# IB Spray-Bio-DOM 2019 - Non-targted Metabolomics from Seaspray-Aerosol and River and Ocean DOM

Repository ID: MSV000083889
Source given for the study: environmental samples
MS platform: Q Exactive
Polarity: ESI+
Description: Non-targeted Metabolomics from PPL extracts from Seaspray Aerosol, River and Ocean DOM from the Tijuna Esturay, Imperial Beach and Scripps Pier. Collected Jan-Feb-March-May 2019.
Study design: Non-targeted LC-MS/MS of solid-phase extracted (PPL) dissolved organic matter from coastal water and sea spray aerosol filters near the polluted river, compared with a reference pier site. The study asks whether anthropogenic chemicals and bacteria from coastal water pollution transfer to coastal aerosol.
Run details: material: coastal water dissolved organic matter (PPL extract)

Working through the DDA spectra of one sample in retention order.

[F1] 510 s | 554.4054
554.4062 : 999 precursor, 536.3957 : 218 C31H54NO6+ (H2O lost), 518.3856 : 144 C31H52NO5+ (2 H2O lost), 312.2179 : 136 C17H30NO4+, 156.1022 : 117 C8H14NO2+,
238.1805 : 94 C14H24NO2+, 462.3585 : 84 C28H48NO4+ (C3H8O3 lost), 95.0857 : 79 C7H11+, 444.3477 : 78 C28H46NO3+, 500.3704 : 57,
294.2066 : 50 C17H28NO3+, 480.3685 : 46 C28H50NO5+ (C3H6O2 lost), 107.0855 : 39 C8H11+, 119.0857 : 37 C9H11+, 123.0807 : 31 C8H11O+,
284.2220 : 31 C16H30NO3+, 121.1012 : 31 C9H13+, 93.0701 : 30 C7H9+
Result: Likely formula C31H55NO7 ([M+H]+, ion C31H56NO7+).

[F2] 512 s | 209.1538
209.1539 : 999 precursor, 149.1327 : 576 C11H17+ (C2H4O2 lost), 107.0857 : 496 C8H11+, 93.0700 : 381 C7H9+, 121.1013 : 359 C9H13+ (C4H8O2 lost),
149.0964 : 356 C10H13O+ (C3H8O lost), 191.1433 : 320 C13H19O+ (H2O lost), 135.1169 : 312 C10H15+ (C3H6O2 lost), 84.9599 : 296, 99.0442 : 251 C5H7O2+,
135.0806 : 250 C9H11O+ (C4H10O lost), 95.0856 : 234 C7H11+, 163.1484 : 225 C12H19+ (CH2O2 lost), 151.1119 : 216 C10H15O+ (C3H6O lost), 133.1014 : 191 C10H13+ (C3H8O2 lost),
81.0701 : 187 C6H9+, 163.1119 : 181 C11H15O+ (C2H6O lost), 131.0857 : 181 C10H11+ (C3H10O2 lost)
Result: Composition C13H21O2+; not identified further.

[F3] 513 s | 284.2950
284.2950 : 999 precursor, 127.1119 : 879 C8H15O+, 158.1905 : 80 C10H24N+, 207.1387 : 9
Result: Composition C18H38NO+; not identified further.

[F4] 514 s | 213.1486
141.0911 : 999 C8H13O2+ (C4H8O lost), 99.0806 : 429 C6H11O+, 195.1381 : 170 C12H19O2+ (H2O lost), 135.1170 : 153 C10H15+ (C2H6O3 lost), 107.0857 : 146 C8H11+,
121.1013 : 145 C9H13+ (C3H8O3 lost), 111.0805 : 145 C7H11O+, 83.0857 : 138 C6H11+, 95.0856 : 131 C7H11+, 127.0754 : 131 C7H11O2+ (C5H10O lost),
81.0701 : 127 C6H9+, 97.0649 : 125 C6H9O+, 153.1276 : 104 C10H17O+ (C2H4O2 lost), 213.1482 : 101 precursor, 93.0700 : 99 C7H9+,
109.0649 : 99 C7H9O+, 149.1327 : 94 C11H17+ (CH2O2 + H2O lost), 109.1013 : 92 C8H13+
Result: Composition C12H21O3+; not identified further.

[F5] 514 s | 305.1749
305.1740 : 999 precursor, 287.1645 : 634 C18H23O3+ (H2O lost), 129.0183 : 467 C5H5O4+, 259.1696 : 413 C17H23O2+ (CH2O2 lost), 109.0649 : 375 C7H9O+,
245.1539 : 344 C16H21O2+ (C2H4O2 lost), 107.0856 : 298 C8H11+, 159.1171 : 276 C12H15+, 95.0857 : 254 C7H11+, 245.1171 : 252 C15H17O3+ (C3H8O lost),
171.1172 : 245 C13H15+, 119.0858 : 243 C9H11+, 241.1590 : 241 C17H21O+ (CH2O2 + H2O lost), 151.0756 : 233 C9H11O2+, 133.1013 : 228 C10H13+,
269.1543 : 222 C18H21O2+ (2 H2O lost), 145.1011 : 221 C11H13+, 205.1225 : 219 C13H17O2+
Result: Composition C18H25O4+; not identified further.

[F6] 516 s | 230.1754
141.0912 : 999 C8H13O2+ (C4H11NO lost), 213.1488 : 875 C12H21O3+ (NH3 lost), 99.0806 : 276 C6H11O+, 127.0757 : 107 C7H11O2+, 129.0912 : 90 C7H13O2+,
97.0649 : 83 C6H9O+, 109.0652 : 68 C7H9O+, 111.0805 : 64 C7H11O+, 83.0858 : 58 C6H11+, 174.0554 : 56,
189.0913 : 55, 195.1382 : 55 C12H19O2+ (H2O + NH3 lost), 134.1049 : 52, 95.0856 : 47 C7H11+, 87.0807 : 46 C5H11O+,
81.0701 : 44 C6H9+, 110.1048 : 41, 109.1015 : 38
Result: Likely formula C12H20O3 ([M+NH4]+, ion C12H24NO3+).

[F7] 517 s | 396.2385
347.1859 : 999 C20H27O5+ (CH7NO lost), 221.1543 : 202 C14H21O2+, 121.1012 : 151 C9H13+, 361.2016 : 139 C21H29O5+ (H2O + NH3 lost), 159.1170 : 138 C12H15+,
329.1753 : 119 C20H25O4+ (CH9NO2 lost), 379.1729 : 105, 247.1331 : 104 C15H19O3+, 205.1229 : 99 C13H17O2+, 245.1541 : 97 C16H21O2+,
229.1229 : 92, 301.1434 : 91 C18H21O4+ (C3H13NO2 lost), 301.1790 : 81, 145.1014 : 78 C11H13+, 287.1645 : 76 C18H23O3+,
347.1495 : 76, 259.1698 : 74 C17H23O2+, 133.1013 : 73 C10H13+
Result: Likely formula C21H30O6 ([M+NH4]+, ion C21H34NO6+).

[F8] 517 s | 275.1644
215.1434 : 999 C15H19O+ (C2H4O2 lost), 275.1644 : 113 precursor, 159.0807 : 100 C11H11O+, 197.1326 : 57 C15H17+ (C2H6O3 lost), 145.1013 : 43 C11H13+,
173.0964 : 35, 95.0493 : 28, 257.1540 : 27, 187.1484 : 25, 107.0857 : 24,
119.0856 : 23, 131.0857 : 20, 157.1013 : 20, 105.0700 : 20, 159.1169 : 19,
95.0856 : 18, 182.1092 : 18, 133.1013 : 18
Result: Composition C17H23O3+; not identified further.

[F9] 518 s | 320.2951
320.2953 : 999 precursor, 91.0544 : 320 C7H7+, 183.1746 : 112 C12H23O+, 228.2326 : 86 C14H30NO+ (C7H8 lost), 212.2375 : 77 C14H30N+,
136.1121 : 55 C9H14N+, 303.1595 : 32, 97.1012 : 28 C7H13+, 83.0857 : 26 C6H11+, 127.1117 : 19 C8H15O+,
109.1014 : 17 C8H13+, 95.0856 : 16 C7H11+, 285.1499 : 16, 279.1589 : 16, 257.1544 : 14,
107.0855 : 14 C8H11+, 111.1169 : 14 C8H15+, 302.1815 : 13
Result: Composition C21H38NO+; not identified further. Likely class: Benzene and substituted derivatives.

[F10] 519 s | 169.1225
81.0702 : 999 C6H9+ (C4H8O2 lost), 123.1169 : 919 C9H15+ (CH2O2 lost), 151.1120 : 332 C10H15O+ (H2O lost), 109.0649 : 214 C7H9O+ (C3H8O lost), 169.1225 : 172 precursor,
109.1013 : 172 C8H13+ (C2H4O2 lost), 95.0493 : 170 C6H7O+ (C4H10O lost), 95.0857 : 138 C7H11+ (C3H6O2 lost), 93.0700 : 85 C7H9+ (C3H8O2 lost), 133.1014 : 60 C10H13+ (2 H2O lost),
79.0545 : 60 C6H7+ (C4H10O2 lost), 107.0857 : 55 C8H11+ (C2H6O2 lost), 123.0807 : 54 C8H11O+ (C2H6O lost), 99.0441 : 47 C5H7O2+ (C5H10 lost), 83.0857 : 47 C6H11+ (C4H6O2 lost),
113.0598 : 46 C6H9O2+ (C4H8 lost), 105.0700 : 38, 81.0338 : 37
Result: Likely formula C10H16O2 ([M+H]+, ion C10H17O2+).
Chance of each structure for C10H16O2 [M+H]+: Chrysanthemic acid, CC(C)=CC1C(C(=O)O)C1(C)C 0.08 | CC1COC(=O)C2C(C)CCC12 0.07 | none of these 0.85

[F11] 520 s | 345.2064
165.0912 : 999 C10H13O2+, 345.2064 : 864 precursor, 105.0700 : 131 C8H9+, 137.0963 : 95 C9H13O+, 327.1959 : 87 C21H27O3+ (H2O lost),
133.0649 : 81 C9H9O+, 121.1013 : 77 C9H13+, 257.1173 : 72 C16H17O3+ (C5H12O lost), 133.1013 : 67 C10H13+, 313.1805 : 67 C20H25O3+ (CH4O lost),
123.0806 : 64 C8H11O+, 309.1854 : 60 C21H25O2+ (2 H2O lost), 215.1070 : 57 C14H15O2+, 119.0856 : 57 C9H11+, 161.0963 : 55 C11H13O+,
81.0701 : 55 C6H9+, 211.1121 : 55 C15H15O+, 253.1588 : 54 C18H21O+ (C3H8O3 lost)
Result: Composition C21H29O4+; not identified further.

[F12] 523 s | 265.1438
123.0806 : 999 C8H11O+, 138.1041 : 661, 100.0758 : 574, 265.1437 : 411 precursor, 137.0599 : 313 C8H9O2+,
247.1334 : 166 C15H19O3+ (H2O lost), 219.1383 : 160 C14H19O2+ (CH2O2 lost), 205.1224 : 156 C13H17O2+ (C2H4O2 lost), 159.1170 : 138 C12H15+, 247.1698 : 130,
127.0755 : 116 C7H11O2+, 109.0650 : 103 C7H9O+, 81.0702 : 94 C6H9+, 191.1068 : 87 C12H15O2+ (C3H6O2 lost), 145.1015 : 86 C11H13+,
233.1160 : 85, 93.0699 : 79 C7H9+, 111.0806 : 75 C7H11O+
Result: Composition C15H21O4+; not identified further.

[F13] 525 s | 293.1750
293.1740 : 999 precursor, 275.1645 : 643 C17H23O3+ (H2O lost), 247.1699 : 330 C16H23O2+ (CH2O2 lost), 159.1170 : 317 C12H15+, 233.1537 : 309 C15H21O2+ (C2H4O2 lost),
133.1012 : 280 C10H13+, 107.0857 : 258 C8H11+, 191.1069 : 251 C12H15O2+, 187.1118 : 250 C13H15O+, 257.1538 : 243 C17H21O2+ (2 H2O lost),
145.1013 : 236 C11H13+, 233.1172 : 233 C14H17O3+ (C3H8O lost), 215.1428 : 224 C15H19O+ (C2H6O3 lost), 95.0856 : 223 C7H11+, 173.0963 : 222 C12H13O+,
81.0700 : 219 C6H9+, 261.1487 : 219, 173.1329 : 217
Result: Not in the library, but it fragments like parthenolide (C=C1C(=O)OC2C1CCC(C)=CCCC1(C)OC21) offset by +44.0262 = +C2H4O. Formula C17H24O4, [M+H]+. The scaffold is a hypothesis.

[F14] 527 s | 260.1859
193.1224 : 999 C12H17O2+ (CH9NO2 lost), 225.1487 : 689 C13H21O3+ (H2O + NH3 lost), 165.1275 : 331 C11H17O+ (C2H9NO3 lost), 147.1169 : 240 C11H15+, 175.1118 : 186 C12H15O+ (CH11NO3 lost),
197.1537 : 145 C12H21O2+ (CH5NO2 lost), 243.1593 : 143 C13H23O4+ (NH3 lost), 211.1330 : 96 C12H19O3+ (CH7NO lost), 151.1119 : 81 C10H15O+, 133.1012 : 62 C10H13+,
207.1382 : 44 C13H19O2+ (2 H2O + NH3 lost), 123.1168 : 42 C9H15+, 229.1436 : 39, 81.0700 : 33, 105.0699 : 28,
121.1012 : 26, 107.0855 : 24, 119.0856 : 23
Result: Composition C13H26NO4+; not identified further.

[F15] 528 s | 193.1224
165.1276 : 999 C11H17O+ (CO lost), 193.1224 : 944 precursor, 147.1170 : 416 C11H15+ (CH2O2 lost), 133.1013 : 287 C10H13+ (C2H4O2 lost), 81.0701 : 253 C6H9+,
119.0857 : 248 C9H11+ (C3H6O2 lost), 105.0700 : 244 C8H9+ (C4H8O2 lost), 95.0856 : 237 C7H11+ (C5H6O2 lost), 175.1121 : 215 C12H15O+ (H2O lost), 109.0650 : 200 C7H9O+ (C5H8O lost),
107.0856 : 156 C8H11+ (C4H6O2 lost), 175.0756 : 147, 123.0805 : 127 C8H11O+ (C4H6O lost), 121.1013 : 117 C9H13+ (C3H4O2 lost), 93.0700 : 111 C7H9+,
151.0754 : 107 C9H11O2+ (C3H6 lost), 133.0649 : 107 C9H9O+ (C3H8O lost), 91.0543 : 106 C7H7+
Result: Composition C12H17O2+; not identified further. Co-elutes with F14, which gives this ion as a fragment: possibly formed in the source.

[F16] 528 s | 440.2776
184.0736 : 999 C5H15NO4P+, 104.1071 : 857 C5H14NO+, 440.2773 : 194 precursor, 86.0966 : 174 C5H12N+, 422.2674 : 90 C20H41NO6P+ (H2O lost),
125.0000 : 66 C2H6O4P+, 257.2115 : 51 C15H29O3+, 89.0599 : 28, 95.0857 : 22, 133.0860 : 19,
405.3221 : 15, 81.0701 : 14, 109.1014 : 14, 239.1481 : 13, 258.1111 : 11,
83.0858 : 10
Result: Lipid: LPC 12:0 (C20H42NO7P, [M+H]+).

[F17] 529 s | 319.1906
319.1912 : 999 precursor, 91.0543 : 669 C7H7+, 301.1808 : 566 C19H25O3+ (H2O lost), 109.1013 : 513 C8H13+, 273.1860 : 417 C18H25O2+ (CH2O2 lost),
301.1447 : 348, 95.0856 : 339 C7H11+, 107.0857 : 332 C8H11+, 227.2206 : 318, 171.1168 : 308 C13H15+,
145.1013 : 266 C11H13+, 119.0859 : 263 C9H11+, 121.1013 : 256 C9H13+, 287.1655 : 254 C18H23O3+ (CH4O lost), 273.1498 : 253 C17H21O3+ (C2H6O lost),
259.1337 : 252 C16H19O3+ (C3H8O lost), 163.0758 : 250 C10H11O2+, 159.1170 : 248 C12H15+
Result: Composition C19H27O4+; not identified further.

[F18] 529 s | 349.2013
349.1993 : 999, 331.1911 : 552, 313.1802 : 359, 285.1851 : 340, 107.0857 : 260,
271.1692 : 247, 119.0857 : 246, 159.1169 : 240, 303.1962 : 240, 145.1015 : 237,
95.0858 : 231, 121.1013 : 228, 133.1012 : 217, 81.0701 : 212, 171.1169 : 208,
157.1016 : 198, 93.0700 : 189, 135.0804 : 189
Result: No annotation.

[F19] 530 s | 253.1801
235.1694 : 999 C15H23O2+ (H2O lost), 253.1813 : 741 precursor, 107.0857 : 725 C8H11+, 217.1590 : 713 C15H21O+ (2 H2O lost), 175.1484 : 654 C13H19+ (C2H6O3 lost),
95.0856 : 641 C7H11+, 133.1013 : 633 C10H13+, 119.0858 : 615 C9H11+, 109.1013 : 605 C8H13+, 121.1013 : 594 C9H13+,
127.0754 : 593 C7H11O2+, 193.1590 : 554 C13H21O+ (C2H4O2 lost), 95.0493 : 547 C6H7O+, 125.0963 : 536 C8H13O+, 155.0106 : 492,
81.0701 : 490 C6H9+, 137.0963 : 487 C9H13O+, 221.1176 : 445
Result: Likely formula C15H24O3 ([M+H]+, ion C15H25O3+).

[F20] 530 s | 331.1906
331.1907 : 999 precursor, 313.1803 : 471 C20H25O3+ (H2O lost), 285.1854 : 288 C19H25O2+ (CH2O2 lost), 271.1696 : 230 C18H23O2+ (C2H4O2 lost), 313.1436 : 213,
107.0856 : 200 C8H11+, 183.1168 : 182 C14H15+, 119.0858 : 180 C9H11+, 271.1332 : 177 C17H19O3+ (C3H8O lost), 157.1012 : 176 C12H13+,
159.1170 : 174 C12H15+, 95.0857 : 170 C7H11+, 267.1748 : 169 C19H23O+ (CH2O2 + H2O lost), 145.1014 : 167 C11H13+, 109.1012 : 164 C8H13+,
229.1224 : 160 C15H17O2+, 171.1168 : 156 C13H15+, 149.0964 : 152 C10H13O+
Result: Composition C20H27O4+; not identified further.
